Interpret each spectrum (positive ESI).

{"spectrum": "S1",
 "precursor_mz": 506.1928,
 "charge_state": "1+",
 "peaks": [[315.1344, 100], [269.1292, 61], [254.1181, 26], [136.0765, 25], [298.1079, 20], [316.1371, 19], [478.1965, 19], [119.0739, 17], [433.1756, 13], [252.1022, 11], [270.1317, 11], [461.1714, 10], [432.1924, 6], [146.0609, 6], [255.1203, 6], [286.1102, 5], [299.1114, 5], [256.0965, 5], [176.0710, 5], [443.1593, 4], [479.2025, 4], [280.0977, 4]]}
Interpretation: Likely formula C27H27N3O7 ([M+H]+, ion C27H28N3O7+). Likely class: Carboxylic acids and derivatives. Elutes at 2.7 min.
Peaks: 119.0739 C8H9N+•; 136.0765 C8H10NO+; 146.0609 C9H8NO+; 176.0710 C10H10NO2+; 252.1022 C16H14NO2+; 254.1181 C16H16NO2+; 269.1292 C16H17N2O2+; 280.0977 C17H14NO3+; 286.1102 C16H16NO4+; 298.1079 C17H16NO4+; 315.1344 C17H19N2O4+ (C10H9NO3 lost); 432.1924 C25H26N3O4+ (C2H2O3 lost); 433.1756 C25H25N2O5+ (C2H3NO2 lost); 461.1714 C26H25N2O6+ (CH3NO lost)
Chance of each structure for C27H27N3O7 [M+H]+: NC1Cc2ccc(O)c(c2)Oc2ccc(cc2)CC(C(=O)O)NC(=O)C(Cc2ccc(O)cc2)NC1=O (in silico): 0.14; NC1Cc2ccc(cc2)Oc2cc(ccc2O)CC(C(=O)O)N=C(O)C(Cc2ccc(O)cc2)N=C1O (in silico): 0.03; none of these: 0.83

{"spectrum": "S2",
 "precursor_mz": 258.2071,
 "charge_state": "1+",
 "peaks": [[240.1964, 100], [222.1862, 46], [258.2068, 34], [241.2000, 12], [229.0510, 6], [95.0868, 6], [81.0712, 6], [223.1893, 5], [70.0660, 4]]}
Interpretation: Likely formula C14H27NO3 ([M+H]+, ion C14H28NO3+). Elutes at 2.9 min.
Peaks: 81.0712 C6H9+ (C8H19NO3 lost); 95.0868 C7H11+ (C7H17NO3 lost); 222.1862 C14H24NO+ (2 H2O lost); 240.1964 C14H26NO2+ (H2O lost); 258.2068 precursor
Chance of each structure for C14H27NO3 [M+H]+: CC1NC(CCCCCCCC(=O)O)CCC1O: 0.21; none of these: 0.79

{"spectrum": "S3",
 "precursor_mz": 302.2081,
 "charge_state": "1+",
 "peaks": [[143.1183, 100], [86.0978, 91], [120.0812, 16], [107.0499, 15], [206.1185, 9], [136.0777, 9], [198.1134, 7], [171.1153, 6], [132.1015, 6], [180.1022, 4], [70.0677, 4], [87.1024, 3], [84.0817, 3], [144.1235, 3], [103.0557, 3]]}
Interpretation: Likely formula C14H27N3O4 ([M+H]+, ion C14H28N3O4+). Elutes at 3.1 min.
Peaks: 86.0978 C5H12N+; 107.0499 C7H7O+ (C7H21N3O3 lost); 120.0812 C8H10N+ (C6H18N2O4 lost); 143.1183 C7H15N2O+ (C7H13NO3 lost); 198.1134 C10H16NO3+ (C4H12N2O lost); 206.1185 C12H16NO2+ (C2H12N2O2 lost)
Chance of each structure for C14H27N3O4 [M+H]+: Gly-Ile-Ile, CCC(C)C(NC(=O)C(NC(=O)CN)C(C)CC)C(=O)O: 0.17; Gly-Leu-Ile, CCC(C)C(NC(=O)C(CC(C)C)NC(=O)CN)C(=O)O: 0.05; Gly-Ile-Leu, CCC(C)C(NC(=O)CN)C(=O)NC(CC(C)C)C(=O)O: 0.04; none of these: 0.74

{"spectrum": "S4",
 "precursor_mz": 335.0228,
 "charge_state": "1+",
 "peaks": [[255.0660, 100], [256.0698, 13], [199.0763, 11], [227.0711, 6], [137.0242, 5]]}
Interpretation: Likely formula C15H10O7S ([M+H]+, ion C15H11O7S+). Likely class: Isoflavonoids. Elutes at 3.4 min.
Peaks: 137.0242 C7H5O3+ (C8H6O4S lost); 199.0763 C13H11O2+ (C2O5S lost); 227.0711 C14H11O3+ (CO4S lost); 255.0660 C15H11O4+ (SO3 lost)
Chance of each structure for C15H10O7S [M+H]+: [3-(4-hydroxyphenyl)-4-oxochromen-7-yl] hydrogen sulfate, O=c1c(-c2ccc(O)cc2)coc2cc(OS(=O)(=O)O)ccc12: 0.19; Daidzein 4'-sulfate, O=c1c(-c2ccc(OS(=O)(=O)O)cc2)coc2cc(O)ccc12: 0.12; none of these: 0.69

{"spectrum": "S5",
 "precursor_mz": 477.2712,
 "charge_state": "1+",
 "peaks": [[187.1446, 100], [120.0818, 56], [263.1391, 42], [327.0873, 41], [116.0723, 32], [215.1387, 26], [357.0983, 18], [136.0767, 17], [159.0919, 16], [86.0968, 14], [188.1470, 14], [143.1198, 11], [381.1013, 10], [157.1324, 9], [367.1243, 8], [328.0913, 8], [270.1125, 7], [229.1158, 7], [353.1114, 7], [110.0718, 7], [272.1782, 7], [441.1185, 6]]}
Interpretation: Likely formula C24H36N4O6 ([M+H]+, ion C24H37N4O6+). Likely class: Polypeptides. Elutes at 3.4 min.
Peaks: 86.0968 C5H12N+; 110.0718 C5H8N3+; 120.0818 C8H10N+; 136.0767 C8H10NO+; 159.0919 C10H11N2+; 187.1446 C9H19N2O2+; 229.1158 C5H17N4O6+; 263.1391 C14H19N2O3+; 272.1782 C16H22N3O+
Chance of each structure for C24H36N4O6 [M+H]+: CCC(C)C(NC(=O)C(N)C(C)O)C(=O)NC(Cc1ccccc1)C(=O)N1CCCC1C(=O)O (in silico): 0.08; CC(C)CC(NC(=O)C(N)C(C)O)C(=O)NC(Cc1ccccc1)C(=O)N1CCCC1C(=O)O (in silico): 0.06; none of these: 0.86

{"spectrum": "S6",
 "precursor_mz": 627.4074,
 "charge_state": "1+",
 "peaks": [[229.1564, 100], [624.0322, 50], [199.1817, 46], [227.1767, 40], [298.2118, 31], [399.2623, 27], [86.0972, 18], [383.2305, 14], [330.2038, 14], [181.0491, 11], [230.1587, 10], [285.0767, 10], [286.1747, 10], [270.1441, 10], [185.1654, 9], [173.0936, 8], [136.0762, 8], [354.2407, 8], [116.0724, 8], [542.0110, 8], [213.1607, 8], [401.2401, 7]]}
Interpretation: Likely formula C30H54N6O8 ([M+H]+, ion C30H55N6O8+). Likely class: Polypeptides. Elutes at 3.5 min.
Peaks: 86.0972 C5H12N+; 136.0762 C8H10NO+; 173.0936 C7H13N2O3+; 181.0491 C7H7N3O3+•; 185.1654 C10H21N2O+; 199.1817 C11H23N2O+; 213.1607 C11H21N2O2+; 227.1767 C12H23N2O2+; 229.1564 C11H21N2O3+; 285.0767 C16H13O5+; 286.1747 C8H24N5O6+; 298.2118 C13H26N6O2+•; 330.2038 C15H28N3O5+; 354.2407 C18H32N3O4+; 383.2305 C18H31N4O5+; 399.2623 C19H35N4O5+; 401.2401 C18H33N4O6+

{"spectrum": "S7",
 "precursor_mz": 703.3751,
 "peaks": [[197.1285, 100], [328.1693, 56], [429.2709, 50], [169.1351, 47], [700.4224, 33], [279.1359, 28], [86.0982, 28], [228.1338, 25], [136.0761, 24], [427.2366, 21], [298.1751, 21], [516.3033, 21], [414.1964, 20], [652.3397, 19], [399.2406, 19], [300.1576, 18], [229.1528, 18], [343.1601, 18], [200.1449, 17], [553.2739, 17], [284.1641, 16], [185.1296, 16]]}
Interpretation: No annotation. Elutes at 3.5 min.

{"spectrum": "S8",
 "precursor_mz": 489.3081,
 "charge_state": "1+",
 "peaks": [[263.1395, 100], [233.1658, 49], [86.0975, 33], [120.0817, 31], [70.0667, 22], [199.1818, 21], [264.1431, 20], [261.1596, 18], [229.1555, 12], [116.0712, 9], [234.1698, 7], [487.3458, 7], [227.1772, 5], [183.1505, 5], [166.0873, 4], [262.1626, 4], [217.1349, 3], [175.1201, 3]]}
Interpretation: Likely formula C26H40N4O5 ([M+H]+, ion C26H41N4O5+). Elutes at 3.8 min.
Peaks: 86.0975 C5H12N+; 116.0712 C5H10NO2+; 120.0817 C8H10N+; 166.0873 C9H12NO2+; 183.1505 C10H19N2O+; 199.1818 C11H23N2O+; 227.1772 C12H23N2O2+; 229.1555 C11H21N2O3+; 233.1658 C14H21N2O+; 261.1596 C15H21N2O2+; 263.1395 C14H19N2O3+

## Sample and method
Sample origin: Mus musculus
MS platform: maXis
Sample: health: unhealthy (Salmonella infected); material: feces; extract: 50% methanol; time: day 11; method: C18 reverse phase, positive ESI, Bruker maXis Impact; treatment: Salmonella infection; sex: male
Project: SEED - Mouse Fecal Samples
